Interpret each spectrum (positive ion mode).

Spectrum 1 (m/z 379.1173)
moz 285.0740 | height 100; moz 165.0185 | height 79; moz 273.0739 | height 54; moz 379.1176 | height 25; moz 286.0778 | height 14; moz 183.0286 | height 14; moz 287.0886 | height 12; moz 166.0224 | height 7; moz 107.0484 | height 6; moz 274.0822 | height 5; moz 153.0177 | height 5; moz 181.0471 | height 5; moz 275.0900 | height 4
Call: Likely formula C22H18O6 ([M+H]+, ion C22H19O6+). RT 5.9 min.
Candidates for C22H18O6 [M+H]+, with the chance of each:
- Phelligrin A, O=C1CC(c2ccc(O)cc2)Oc2cc(O)c(Cc3ccccc3O)c(O)c21 (7%)
- O=C1CC(c2ccc(O)cc2)Oc2c(Cc3ccccc3O)c(O)cc(O)c21 (in silico) (4%)
- none of these (89%)
Fragment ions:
- 107.0484 = C7H7O+
- 153.0177 = C7H5O4+
- 165.0185 = C8H5O4+
- 183.0286 = C8H7O5+
- 273.0739 = C15H13O5+
- 275.0900 = C15H15O5+
- 285.0740 = C16H13O5+ loss of C6H6O
- 379.1176 = C22H19O6+ (precursor)

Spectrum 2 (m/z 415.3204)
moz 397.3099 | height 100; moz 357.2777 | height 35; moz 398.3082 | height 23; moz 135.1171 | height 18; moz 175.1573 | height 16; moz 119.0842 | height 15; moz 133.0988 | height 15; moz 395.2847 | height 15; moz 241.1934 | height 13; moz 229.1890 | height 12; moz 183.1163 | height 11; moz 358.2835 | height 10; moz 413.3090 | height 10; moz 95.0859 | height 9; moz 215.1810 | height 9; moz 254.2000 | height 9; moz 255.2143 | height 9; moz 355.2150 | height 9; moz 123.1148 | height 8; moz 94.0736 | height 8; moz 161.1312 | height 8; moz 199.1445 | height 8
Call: Ion formula C27H43O3+; adduct and structure open. RT 5.8 min.
Fragment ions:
- 95.0859 = C7H11+
- 119.0842 = C9H11+
- 135.1171 = C10H15+
- 161.1312 = C12H17+
- 183.1163 = C14H15+
- 241.1934 = C18H25+
- 357.2777 = C24H37O2+ loss of C3H6O
- 397.3099 = C27H41O2+ loss of H2O

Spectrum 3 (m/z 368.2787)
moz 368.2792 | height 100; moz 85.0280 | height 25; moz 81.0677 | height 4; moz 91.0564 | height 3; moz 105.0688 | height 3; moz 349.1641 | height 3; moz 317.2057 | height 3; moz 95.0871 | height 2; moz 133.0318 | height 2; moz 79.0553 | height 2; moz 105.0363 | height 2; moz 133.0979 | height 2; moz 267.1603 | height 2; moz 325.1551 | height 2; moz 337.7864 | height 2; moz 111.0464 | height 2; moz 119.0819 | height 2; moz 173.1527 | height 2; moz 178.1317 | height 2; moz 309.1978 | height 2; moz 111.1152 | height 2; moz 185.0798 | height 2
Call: Ion formula C21H38NO4+; adduct and structure open. Likely class: Fatty Acyls. RT 6.0 min.
Fragment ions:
- 85.0280 = C4H5O2+
- 105.0688 = C8H9+
- 173.1527 = C10H21O2+
- 185.0798 = C9H13O4+
- 368.2792 = C21H38NO4+ (precursor)

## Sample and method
Source: Mus musculus
Instrument: maXis
Data set: CalTech murine model autism study
Tags: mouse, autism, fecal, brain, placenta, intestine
